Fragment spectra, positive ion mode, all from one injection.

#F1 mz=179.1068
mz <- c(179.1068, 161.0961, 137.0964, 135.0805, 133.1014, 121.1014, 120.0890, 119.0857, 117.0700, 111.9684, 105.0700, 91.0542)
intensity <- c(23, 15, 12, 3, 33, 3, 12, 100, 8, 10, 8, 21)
assignment <- c("C11H15O2+ precursor", "C11H13O+ loss of H2O", "C9H13O+ loss of C2H2O", NA, "C10H13+ loss of CH2O2", NA, NA, "C9H11+ loss of C2H4O2", "C9H9+ loss of C2H6O2", NA, "C8H9+ loss of C3H6O2", "C7H7+ loss of C4H8O2")
What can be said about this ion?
Ion formula C11H15O2+; adduct and structure open. Eluted at 159 s.

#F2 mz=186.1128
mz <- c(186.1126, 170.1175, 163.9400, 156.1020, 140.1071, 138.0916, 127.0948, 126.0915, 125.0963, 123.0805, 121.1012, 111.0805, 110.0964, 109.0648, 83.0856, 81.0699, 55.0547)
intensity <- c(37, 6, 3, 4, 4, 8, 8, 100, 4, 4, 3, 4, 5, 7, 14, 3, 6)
assignment <- c("C9H16NO3+ precursor", NA, NA, NA, NA, "C8H12NO+ loss of CH4O2", NA, "C7H12NO+ loss of C2H4O2", "C8H13O+ loss of CH3NO2", NA, NA, "C7H11O+ loss of C2H5NO2", "C7H12N+ loss of C2H4O3", "C7H9O+ loss of C2H7NO2", "C6H11+ loss of C3H5NO3", NA, "C4H7+ loss of C5H9NO3")
Annotation?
Ion formula C9H16NO3+; adduct and structure open. Eluted at 156 s.

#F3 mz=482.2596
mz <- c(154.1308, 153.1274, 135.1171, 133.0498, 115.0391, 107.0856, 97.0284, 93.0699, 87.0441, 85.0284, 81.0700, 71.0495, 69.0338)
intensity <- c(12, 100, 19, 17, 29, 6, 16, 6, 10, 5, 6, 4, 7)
assignment <- c(NA, "C10H17O+", "C10H15+", "C5H9O4+", "C5H7O3+", "C8H11+", "C5H5O2+", "C7H9+", "C4H7O2+", "C4H5O2+", "C6H9+", NA, "C4H5O+")
Annotation?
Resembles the [M+NH4]+ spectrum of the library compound (CC(O)C=CC1C(C)CC(OC2OC(COC3OCC(O)(CO)C3O)C(O)C(O)C2O)CC1(C)C, m/z 524.3065); the precursor differs by -C3H6. Ion C21H40NO11+, neutral C21H36O11. The scaffold is a hypothesis. Eluted at 170 s.

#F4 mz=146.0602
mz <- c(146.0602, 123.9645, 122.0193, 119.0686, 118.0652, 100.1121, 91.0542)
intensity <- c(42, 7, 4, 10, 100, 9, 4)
assignment <- c("C9H8NO+ precursor", NA, NA, NA, "C8H8N+ loss of CO", NA, NA)
Best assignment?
Ion formula C9H8NO+; adduct and structure open. Class: Indoles and derivatives. Eluted at 174 s.

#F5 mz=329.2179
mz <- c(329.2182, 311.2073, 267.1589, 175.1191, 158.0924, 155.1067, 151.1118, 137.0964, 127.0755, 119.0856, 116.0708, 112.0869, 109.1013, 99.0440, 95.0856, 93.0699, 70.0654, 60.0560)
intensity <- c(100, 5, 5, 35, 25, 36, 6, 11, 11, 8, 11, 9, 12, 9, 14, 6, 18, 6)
assignment <- c("C15H29N4O4+ precursor", "C15H27N4O3+ loss of H2O", NA, "C6H15N4O2+ loss of C9H14O2", "C6H12N3O2+ loss of C9H17NO2", "C9H15O2+ loss of C6H14N4O2", "C10H15O+ loss of C5H14N4O3", "C9H13O+ loss of C6H16N4O3", "C7H11O2+", "C9H11+", "C5H10NO2+", "C5H10N3+", "C8H13+", "C5H7O2+", "C7H11+", "C7H9+", "C4H8N+", NA)
What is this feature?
C15H29N4O4+; most likely C15H28N4O4 as [M+H]+. No structure assigned. Class: Carboxylic acids and derivatives. Eluted at 167 s.

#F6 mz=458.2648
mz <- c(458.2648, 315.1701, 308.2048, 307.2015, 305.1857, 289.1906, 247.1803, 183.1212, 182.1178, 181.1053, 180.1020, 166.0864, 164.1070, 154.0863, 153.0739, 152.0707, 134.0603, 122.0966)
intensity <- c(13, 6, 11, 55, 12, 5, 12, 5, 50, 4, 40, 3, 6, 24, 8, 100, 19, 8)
assignment <- c("C25H36N3O5+ precursor", "C18H23N2O3+ loss of C7H13NO2", NA, "C17H27N2O3+ loss of C8H9NO2", "C17H25N2O3+ loss of C8H11NO2", "C17H25N2O2+ loss of C8H11NO3", "C15H23N2O+", NA, "C10H16NO2+", NA, "C10H14NO2+", NA, "C10H14NO+", "C8H12NO2+", NA, "C8H10NO2+", "C8H8NO+", "C8H12N+")
Which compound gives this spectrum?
Tentative composition C25H36N3O5+. Eluted at 146 s.

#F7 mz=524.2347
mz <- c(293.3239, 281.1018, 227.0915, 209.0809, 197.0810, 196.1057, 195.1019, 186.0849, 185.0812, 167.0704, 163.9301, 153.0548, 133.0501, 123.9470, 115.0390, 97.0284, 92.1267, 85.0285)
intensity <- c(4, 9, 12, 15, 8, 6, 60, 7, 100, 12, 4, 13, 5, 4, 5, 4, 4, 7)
assignment <- c(NA, "C14H17O6+", "C11H15O5+", "C11H13O4+", "C10H13O4+", NA, "C11H15O3+", NA, "C9H13O4+", "C9H11O3+", NA, "C8H9O3+", "C5H9O4+", NA, "C5H7O3+", "C5H5O2+", NA, "C4H5O2+")
What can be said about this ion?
C22H38NO13+; most likely C22H34O13 as [M+NH4]+. No structure assigned. Class: Organooxygen compounds. Eluted at 134 s.

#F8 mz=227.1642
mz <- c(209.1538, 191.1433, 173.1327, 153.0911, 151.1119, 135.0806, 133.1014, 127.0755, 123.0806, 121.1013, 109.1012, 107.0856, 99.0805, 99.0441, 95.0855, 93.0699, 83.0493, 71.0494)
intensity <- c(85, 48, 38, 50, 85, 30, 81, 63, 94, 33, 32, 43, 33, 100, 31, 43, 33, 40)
assignment <- c("C13H21O2+ loss of H2O", "C13H19O+ loss of 2 H2O", "C13H17+ loss of 3 H2O", "C9H13O2+ loss of C4H10O", "C10H15O+ loss of C3H8O2", NA, "C10H13+ loss of C3H10O3", "C7H11O2+ loss of C6H12O", "C8H11O+ loss of C5H12O2", "C9H13+ loss of C4H10O3", "C8H13+ loss of C5H10O3", "C8H11+ loss of C5H12O3", NA, "C5H7O2+ loss of C8H16O", "C7H11+ loss of C6H12O3", "C7H9+ loss of C6H14O3", "C5H7O+ loss of C8H16O2", "C4H7O+ loss of C9H16O2")
Which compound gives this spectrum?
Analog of 7-methylidene-10-oxo-4-propan-2-ylundec-5-enoic acid (C=C(C=CC(CCC(=O)O)C(C)C)CCC(C)=O); mass difference -26.0157, -C2H2. Ion C13H23O3+, neutral C13H22O3. The formula is firmer than the structure. Eluted at 153 s.

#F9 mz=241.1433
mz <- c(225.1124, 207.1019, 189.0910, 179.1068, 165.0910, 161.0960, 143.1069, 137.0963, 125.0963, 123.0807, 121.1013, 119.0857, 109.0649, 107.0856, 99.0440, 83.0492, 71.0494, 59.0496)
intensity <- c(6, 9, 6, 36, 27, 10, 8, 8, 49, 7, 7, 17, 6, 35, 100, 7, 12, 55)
assignment <- c("C12H17O4+ loss of CH4", "C12H15O3+ loss of CH6O", "C12H13O2+ loss of CH8O2", "C11H15O2+ loss of C2H6O2", "C10H13O2+ loss of C3H8O2", "C11H13O+ loss of C2H8O3", "C8H15O2+ loss of C5H6O2", "C9H13O+ loss of C4H8O3", "C8H13O+ loss of C5H8O3", "C8H11O+ loss of C5H10O3", "C9H13+ loss of C4H8O4", "C9H11+ loss of C4H10O4", "C7H9O+ loss of C6H12O3", "C8H11+ loss of C5H10O4", "C5H7O2+ loss of C8H14O2", "C5H7O+ loss of C8H14O3", "C4H7O+ loss of C9H14O3", "C3H7O+ loss of C10H14O3")
What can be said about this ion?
C13H21O4+; most likely C13H20O4 as [M+H]+. No structure assigned. Eluted at 163 s.
Structure candidates for C13H20O4 [M+H]+, most likely first: 6,6-dimethylundecane-2,5,7,10-tetrone, CC(=O)CCC(=O)C(C)(C)C(=O)CCC(C)=O (in silico) (0.13) | tridecane-2,5,9,12-tetrone, CC(=O)CCC(=O)CCCC(=O)CCC(C)=O (0.08) | CC12CCC3(OO1)C(C)(C)CCC(=O)C3(C)O2 (0.03) | not listed (0.76)

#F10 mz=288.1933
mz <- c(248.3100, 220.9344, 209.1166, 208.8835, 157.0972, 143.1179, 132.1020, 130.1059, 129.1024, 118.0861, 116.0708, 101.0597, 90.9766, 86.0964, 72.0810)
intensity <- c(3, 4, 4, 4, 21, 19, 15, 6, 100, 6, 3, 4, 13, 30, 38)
assignment <- c(NA, NA, NA, NA, "C7H13N2O2+ loss of C6H13NO2", "C7H15N2O+ loss of C6H11NO3", "C6H14NO2+ loss of C7H12N2O2", NA, "C6H13N2O+ loss of C7H13NO3", "C5H12NO2+ loss of C8H14N2O2", NA, "C5H9O2+ loss of C8H17N3O2", NA, "C5H12N+", "C4H10N+")
Identity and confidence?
C13H26N3O4+; most likely C13H25N3O4 as [M+H]+. No structure assigned. Class: Carboxylic acids and derivatives. Eluted at 129 s.
Structure candidates for C13H25N3O4 [M+H]+, most likely first: Gly-Val-Leu, CC(C)CC(NC(=O)C(NC(=O)CN)C(C)C)C(=O)O (0.32) | Gly-Val-Ile, CCC(C)C(NC(=O)C(NC(=O)CN)C(C)C)C(=O)O (0.07) | not listed (0.61)

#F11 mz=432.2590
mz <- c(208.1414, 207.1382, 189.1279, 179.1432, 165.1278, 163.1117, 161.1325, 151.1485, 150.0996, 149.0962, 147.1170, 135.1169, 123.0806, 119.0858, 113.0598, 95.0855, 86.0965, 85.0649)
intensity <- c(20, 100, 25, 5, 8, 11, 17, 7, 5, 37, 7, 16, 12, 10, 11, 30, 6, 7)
assignment <- c(NA, "C13H19O2+", "C13H17O+", "C12H19O+", "C11H17O+", "C11H15O+", "C12H17+", "C11H19+", NA, "C10H13O+", "C11H15+", "C10H15+", "C8H11O+", "C9H11+", "C6H9O2+", "C7H11+", NA, "C5H9O+")
What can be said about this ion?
C21H38NO8+; most likely C21H34O8 as [M+NH4]+. No structure assigned. Eluted at 141 s.

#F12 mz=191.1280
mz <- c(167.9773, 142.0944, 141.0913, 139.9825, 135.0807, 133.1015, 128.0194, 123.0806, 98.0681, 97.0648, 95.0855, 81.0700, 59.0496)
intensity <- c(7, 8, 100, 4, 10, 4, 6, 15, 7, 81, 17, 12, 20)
assignment <- c(NA, NA, "C8H13O2+ loss of CH6O2", NA, NA, NA, NA, "C8H11O+ loss of CH8O3", NA, "C6H9O+ loss of C3H10O3", "C7H11+ loss of C2H8O4", "C6H9+ loss of C3H10O4", "C3H7O+ loss of C6H12O3")
Identity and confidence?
C9H19O4+; most likely C9H18O4 as [M+H]+. No structure assigned. Eluted at 135 s.
Structure candidates for C9H18O4 [M+H]+, most likely first: 2-(methoxymethyl)-4,6-dimethyloxane-3,5-diol, COCC1OC(C)C(O)C(C)C1O (0.04) | methyl (6S)-6,8-dihydroxyoctanoate, COC(=O)CCCCC(O)CCO (0.04) | 2-(methoxymethyl)-5,6-dimethyloxane-3,4-diol, COCC1OC(C)C(C)C(O)C1O (0.04) | not listed (0.88)

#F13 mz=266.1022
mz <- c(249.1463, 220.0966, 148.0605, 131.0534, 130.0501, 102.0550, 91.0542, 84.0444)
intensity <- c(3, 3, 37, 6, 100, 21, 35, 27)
assignment <- c(NA, "C12H14NO3+ loss of CH2O2", "C5H10NO4+ (piece *NC(CCC(=O)O)C(=O)O)", NA, "C5H8NO3+ loss of C8H8O2", "C4H8NO2+ loss of C9H8O3", "C7H7+ benzyl/tropylium", "C4H6NO+ loss of C9H10O4")
Best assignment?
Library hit: N-Phenylacetylglutamic acid; C13H15NO5; [M+H]+; O=C(O)CCC(NC(=O)Cc1ccccc1)C(=O)O. Eluted at 152 s.

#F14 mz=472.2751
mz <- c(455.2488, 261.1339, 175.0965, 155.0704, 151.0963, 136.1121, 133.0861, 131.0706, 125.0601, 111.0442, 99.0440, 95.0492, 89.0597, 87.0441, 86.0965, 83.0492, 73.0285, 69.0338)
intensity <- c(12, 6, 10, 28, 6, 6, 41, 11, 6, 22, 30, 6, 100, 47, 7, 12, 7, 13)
assignment <- c("C20H39O11+ loss of NH3", NA, "C8H15O4+", "C8H11O3+", "C6H15O4+", NA, "C6H13O3+", "C6H11O3+", "C7H9O2+", "C6H7O2+", "C5H7O2+", "C6H7O+", "C4H9O2+", "C4H7O2+", NA, "C5H7O+", "C3H5O2+", "C4H5O+")
Which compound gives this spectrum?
Ion formula C20H42NO11+; adduct and structure open. Eluted at 149 s.

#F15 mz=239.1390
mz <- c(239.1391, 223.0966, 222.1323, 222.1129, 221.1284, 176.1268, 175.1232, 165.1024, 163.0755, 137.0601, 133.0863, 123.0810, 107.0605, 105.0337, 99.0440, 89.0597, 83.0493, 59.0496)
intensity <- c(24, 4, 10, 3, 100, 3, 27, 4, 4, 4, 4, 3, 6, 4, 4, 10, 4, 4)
assignment <- c("C12H19N2O3+ precursor", NA, NA, NA, "C12H17N2O2+ loss of H2O", NA, "C11H15N2+ loss of CH2O2 + H2O", NA, "C10H11O2+ loss of C2H8N2O", NA, NA, NA, "C6H7N2+ loss of C6H12O3", NA, NA, NA, "C5H7O+ loss of C7H12N2O2", NA)
Which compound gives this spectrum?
C12H19N2O3+; most likely C12H18N2O3 as [M+H]+. No structure assigned. Eluted at 131 s.

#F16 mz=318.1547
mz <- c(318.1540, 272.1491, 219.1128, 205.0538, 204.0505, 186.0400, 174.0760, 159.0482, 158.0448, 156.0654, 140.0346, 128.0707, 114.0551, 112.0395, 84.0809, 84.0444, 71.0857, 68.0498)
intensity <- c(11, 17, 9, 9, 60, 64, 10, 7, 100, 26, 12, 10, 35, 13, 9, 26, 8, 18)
assignment <- c("C14H24NO7+ precursor", "C13H22NO5+ loss of CH2O2", NA, NA, "C7H10NO6+ loss of C7H14O", "C7H8NO5+ loss of C7H16O2", "C7H12NO4+ loss of C7H12O3", NA, "C6H8NO4+ loss of C8H16O3", "C7H10NO3+ loss of C7H14O4", "C6H6NO3+ loss of C8H18O4", "C6H10NO2+ loss of C8H14O5", "C5H8NO2+", "C5H6NO2+", "C5H10N+", "C4H6NO+", "C5H11+", "C4H6N+")
Which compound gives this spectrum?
C14H24NO7+; most likely C14H23NO7 as [M+H]+. No structure assigned. Eluted at 143 s.

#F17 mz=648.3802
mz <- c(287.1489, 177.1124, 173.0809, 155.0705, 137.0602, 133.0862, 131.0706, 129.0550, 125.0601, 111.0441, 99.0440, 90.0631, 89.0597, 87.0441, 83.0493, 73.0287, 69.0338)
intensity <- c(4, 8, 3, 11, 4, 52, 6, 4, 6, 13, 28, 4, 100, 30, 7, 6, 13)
assignment <- c(NA, "C8H17O4+", NA, "C8H11O3+", NA, "C6H13O3+", "C6H11O3+", NA, "C7H9O2+", "C6H7O2+", "C5H7O2+", NA, "C4H9O2+", "C4H7O2+", "C5H7O+", "C3H5O2+", "C4H5O+")
Best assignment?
C28H58NO15+; most likely C28H54O15 as [M+NH4]+. No structure assigned. Eluted at 167 s.
Structure candidates for C28H54O15 [M+NH4]+, most likely first: OCCOCCOCCOCCOCCOCCOC1COC2C(OCCOCCOCCOCCOCCO)COC12 (in silico) (0.14) | not listed (0.86)

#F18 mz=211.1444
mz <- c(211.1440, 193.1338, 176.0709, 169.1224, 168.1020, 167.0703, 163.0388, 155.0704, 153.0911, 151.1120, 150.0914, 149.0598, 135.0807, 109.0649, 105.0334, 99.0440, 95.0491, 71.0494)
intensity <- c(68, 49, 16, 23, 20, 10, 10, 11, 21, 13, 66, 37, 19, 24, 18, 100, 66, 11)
assignment <- c("C11H19N2O2+ precursor", "C11H17N2O+ loss of H2O", NA, "C10H17O2+ loss of CH2N2", "C9H14NO2+ loss of C2H5N", NA, NA, NA, "C9H13O2+ loss of C2H6N2", "C10H15O+ loss of CH4N2O", "C9H12NO+ loss of C2H7NO", NA, "C9H11O+ loss of C2H8N2O", "C7H9O+ loss of C4H10N2O", "C7H5O+ loss of C4H14N2O", "C5H7O2+ loss of C6H12N2", "C6H7O+ loss of C5H12N2O", "C4H7O+ loss of C7H12N2O")
What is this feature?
Ion formula C11H19N2O2+; adduct and structure open. Eluted at 124 s.

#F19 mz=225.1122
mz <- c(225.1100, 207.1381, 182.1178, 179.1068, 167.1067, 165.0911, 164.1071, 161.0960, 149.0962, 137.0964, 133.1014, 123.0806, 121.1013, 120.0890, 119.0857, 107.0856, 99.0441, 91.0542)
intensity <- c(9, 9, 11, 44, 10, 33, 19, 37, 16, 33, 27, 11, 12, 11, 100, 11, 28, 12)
assignment <- c("C12H17O4+ precursor", NA, NA, "C11H15O2+ loss of CH2O2", "C10H15O2+ loss of C2H2O2", "C10H13O2+ loss of C2H4O2", NA, "C11H13O+ loss of CH2O2 + H2O", "C10H13O+ loss of C2H4O3", "C9H13O+ loss of C3H4O3", "C10H13+ loss of C2H4O4", "C8H11O+ loss of C4H6O3", "C9H13+ loss of C3H4O4", NA, "C9H11+ loss of C3H6O4", "C8H11+ loss of C4H6O4", "C5H7O2+ loss of C7H10O2", "C7H7+ loss of C5H10O4")
What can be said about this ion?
Ion formula C12H17O4+; adduct and structure open. Eluted at 159 s.

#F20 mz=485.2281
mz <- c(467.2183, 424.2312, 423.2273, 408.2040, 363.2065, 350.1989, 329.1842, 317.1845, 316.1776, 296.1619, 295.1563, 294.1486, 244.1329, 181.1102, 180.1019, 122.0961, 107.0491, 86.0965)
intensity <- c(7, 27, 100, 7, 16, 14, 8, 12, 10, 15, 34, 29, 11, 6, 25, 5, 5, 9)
assignment <- c("C26H31N2O6+ loss of H2O", NA, "C25H31N2O4+ loss of CH2O3", NA, "C23H27N2O2+ loss of C3H6O5", "C22H26N2O2+•", NA, NA, NA, NA, "C19H21NO2+•", "C19H20NO2+ loss of C7H13NO5", "C15H18NO2+", NA, "C10H14NO2+", "C8H12N+", "C7H7O+", "C5H12N+")
Which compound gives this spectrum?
Formula only (level 4): ion C26H33N2O7+; adduct uncertain. Eluted at 156 s.

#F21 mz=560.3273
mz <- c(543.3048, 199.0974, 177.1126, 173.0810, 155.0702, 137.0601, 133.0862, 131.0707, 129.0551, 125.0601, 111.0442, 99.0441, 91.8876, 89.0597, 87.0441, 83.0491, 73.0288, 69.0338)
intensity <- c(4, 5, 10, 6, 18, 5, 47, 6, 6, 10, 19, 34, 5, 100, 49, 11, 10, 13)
assignment <- c(NA, "C10H15O4+", "C8H17O4+", "C8H13O4+", "C8H11O3+", "C8H9O2+", "C6H13O3+", "C6H11O3+", "C6H9O3+", "C7H9O2+", "C6H7O2+", "C5H7O2+", NA, "C4H9O2+", "C4H7O2+", "C5H7O+", "C3H5O2+", "C4H5O+")
Identity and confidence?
C24H50NO13+; most likely C24H46O13 as [M+NH4]+. No structure assigned. Eluted at 159 s.

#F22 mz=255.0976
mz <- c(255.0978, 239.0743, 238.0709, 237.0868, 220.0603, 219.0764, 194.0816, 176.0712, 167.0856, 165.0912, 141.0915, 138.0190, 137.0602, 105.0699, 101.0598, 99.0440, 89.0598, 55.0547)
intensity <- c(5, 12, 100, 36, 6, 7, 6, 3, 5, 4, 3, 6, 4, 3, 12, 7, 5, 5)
assignment <- c("C11H15N2O5+ precursor", NA, "C11H12NO5+ loss of NH3", "C11H13N2O4+ loss of H2O", "C11H10NO4+ loss of H2O + NH3", "C11H11N2O3+ loss of 2 H2O", "C10H12NO3+ loss of CH3NO2", NA, NA, "C10H13O2+ loss of CH2N2O3", NA, "C6H4NO3+ loss of C5H11NO2", NA, NA, "C5H9O2+ loss of C6H6N2O3", "C5H7O2+ loss of C6H8N2O3", "C4H9O2+ loss of C7H6N2O3", "C4H7+")
What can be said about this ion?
Ion formula C11H15N2O5+; adduct and structure open. Eluted at 138 s.

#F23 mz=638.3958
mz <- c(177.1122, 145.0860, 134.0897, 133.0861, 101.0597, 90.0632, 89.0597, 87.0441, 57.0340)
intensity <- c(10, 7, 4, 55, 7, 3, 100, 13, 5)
assignment <- c("C8H17O4+", "C7H13O3+", NA, "C6H13O3+", "C5H9O2+", NA, "C4H9O2+", "C4H7O2+", "C3H5O+")
What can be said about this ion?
C27H60NO15+; most likely C27H56O15 as [M+NH4]+. No structure assigned. Class: Glycerolipids. Eluted at 162 s.
Structure candidates for C27H56O15 [M+NH4]+, most likely first: OCCOCCOCCOCCOCCOCCOCCOCCOCCOCCOCCOCOCCOCCO (0.11) | OCCOCCOCCOCCOCCOCCOCC(O)COCCOCCOCCOCCOCCOCCO (in silico) (0.10) | not listed (0.79)

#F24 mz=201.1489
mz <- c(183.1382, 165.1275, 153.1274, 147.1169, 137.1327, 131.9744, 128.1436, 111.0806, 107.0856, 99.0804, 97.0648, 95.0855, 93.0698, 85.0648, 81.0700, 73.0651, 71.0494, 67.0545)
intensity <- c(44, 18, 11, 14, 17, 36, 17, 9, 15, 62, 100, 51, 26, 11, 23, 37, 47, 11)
assignment <- c("C11H19O2+ loss of H2O", "C11H17O+ loss of 2 H2O", "C10H17O+ loss of CH4O2", "C11H15+ loss of 3 H2O", "C10H17+ loss of CH2O2 + H2O", NA, NA, "C7H11O+ loss of C4H10O2", "C8H11+ loss of C3H10O3", "C6H11O+ loss of C5H10O2", "C6H9O+ loss of C5H12O2", "C7H11+ loss of C4H10O3", "C7H9+ loss of C4H12O3", "C5H9O+ loss of C6H12O2", "C6H9+ loss of C5H12O3", "C4H9O+ loss of C7H12O2", "C4H7O+ loss of C7H14O2", "C5H7+ loss of C6H14O3")
Annotation?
Ion formula C11H21O3+; adduct and structure open. Eluted at 137 s.

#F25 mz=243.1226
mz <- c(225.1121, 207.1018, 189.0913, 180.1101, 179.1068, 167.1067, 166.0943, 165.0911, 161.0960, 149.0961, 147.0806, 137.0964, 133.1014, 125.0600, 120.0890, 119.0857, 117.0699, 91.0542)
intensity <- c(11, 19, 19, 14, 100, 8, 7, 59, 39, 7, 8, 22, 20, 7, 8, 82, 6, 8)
assignment <- c("C12H17O4+ loss of H2O", "C12H15O3+ loss of 2 H2O", "C12H13O2+ loss of 3 H2O", NA, "C11H15O2+ loss of CH2O2 + H2O", "C10H15O2+ loss of C2H4O3", NA, "C10H13O2+ loss of C2H6O3", "C11H13O+ loss of CH6O4", "C10H13O+ loss of C2H6O4", "C10H11O+ loss of C2H8O4", "C9H13O+ loss of C3H6O4", "C10H13+ loss of C2H6O5", "C7H9O2+ loss of C5H10O3", NA, "C9H11+ loss of C3H8O5", "C9H9+ loss of C3H10O5", "C7H7+ loss of C5H12O5")
Best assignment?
Ion formula C12H19O5+; adduct and structure open. Eluted at 159 s.

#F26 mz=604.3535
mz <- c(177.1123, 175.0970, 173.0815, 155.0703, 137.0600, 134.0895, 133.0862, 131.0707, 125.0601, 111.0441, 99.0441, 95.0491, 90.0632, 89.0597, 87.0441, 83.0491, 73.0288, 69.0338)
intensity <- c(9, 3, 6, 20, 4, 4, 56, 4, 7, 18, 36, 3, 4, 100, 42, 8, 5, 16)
assignment <- c("C8H17O4+", NA, "C8H13O4+", "C8H11O3+", NA, NA, "C6H13O3+", "C6H11O3+", "C7H9O2+", "C6H7O2+", "C5H7O2+", NA, NA, "C4H9O2+", "C4H7O2+", "C5H7O+", "C3H5O2+", "C4H5O+")
Annotation?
C26H54NO14+; most likely C26H50O14 as [M+NH4]+. No structure assigned. Eluted at 163 s.

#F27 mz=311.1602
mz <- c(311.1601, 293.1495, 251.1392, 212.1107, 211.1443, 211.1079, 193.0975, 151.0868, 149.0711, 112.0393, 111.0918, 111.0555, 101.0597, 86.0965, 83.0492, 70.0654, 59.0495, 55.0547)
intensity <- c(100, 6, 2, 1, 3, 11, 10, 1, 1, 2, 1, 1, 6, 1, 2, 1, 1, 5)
assignment <- c("C15H23N2O5+ precursor", "C15H21N2O4+ loss of H2O", "C13H19N2O3+ loss of C2H4O2", NA, "C11H19N2O2+ loss of C4H4O3", "C10H15N2O3+ loss of C5H8O2", "C10H13N2O2+ loss of C5H10O3", "C8H11N2O+ loss of C7H12O4", "C8H9N2O+ loss of C7H14O4", "C5H6NO2+ loss of C10H17NO3", "C6H11N2+", "C5H7N2O+", "C5H9O2+", "C5H12N+", "C5H7O+", "C4H8N+", "C3H7O+", "C4H7+")
What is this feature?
Tentative composition C15H23N2O5+. Eluted at 136 s.
Structure candidates for C15H22N2O5 [M+H]+, most likely first: 5-[[3-(4-carboxybutoxy)-2-pyridinyl]amino]pentanoic acid, O=C(O)CCCCNc1ncccc1OCCCCC(=O)O (0.31) | O=C(O)CCCCN(CCCCC(=O)O)c1ncccc1O (in silico) (0.03) | not listed (0.66)

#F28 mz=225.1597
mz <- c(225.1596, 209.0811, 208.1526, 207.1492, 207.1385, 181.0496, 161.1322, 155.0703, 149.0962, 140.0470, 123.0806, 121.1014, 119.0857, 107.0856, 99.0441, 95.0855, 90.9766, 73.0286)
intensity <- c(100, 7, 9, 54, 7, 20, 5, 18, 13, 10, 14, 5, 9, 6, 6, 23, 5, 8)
assignment <- c("C12H21N2O2+ precursor", NA, NA, "C12H19N2O+ loss of H2O", NA, NA, NA, NA, "C10H13O+ loss of C2H8N2O", NA, "C8H11O+ loss of C4H10N2O", "C9H13+ loss of C3H8N2O2", "C9H11+ loss of C3H10N2O2", "C8H11+ loss of C4H10N2O2", "C5H7O2+ loss of C7H14N2", "C7H11+ loss of C5H10N2O2", NA, "C3H5O2+ loss of C9H16N2")
What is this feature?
C12H21N2O2+; most likely C12H20N2O2 as [M+H]+. No structure assigned. Eluted at 144 s.

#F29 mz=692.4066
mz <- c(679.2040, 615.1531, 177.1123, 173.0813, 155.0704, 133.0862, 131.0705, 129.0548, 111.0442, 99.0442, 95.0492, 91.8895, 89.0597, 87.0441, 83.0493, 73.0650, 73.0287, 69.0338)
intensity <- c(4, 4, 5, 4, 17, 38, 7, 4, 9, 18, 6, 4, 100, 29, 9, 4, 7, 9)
assignment <- c(NA, NA, "C8H17O4+", "C8H13O4+", "C8H11O3+", "C6H13O3+", "C6H11O3+", NA, "C6H7O2+", "C5H7O2+", "C6H7O+", NA, "C4H9O2+", "C4H7O2+", "C5H7O+", "C4H9O+", "C3H5O2+", "C4H5O+")
Annotation?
C30H62NO16+; most likely C30H58O16 as [M+NH4]+. No structure assigned. Eluted at 170 s.
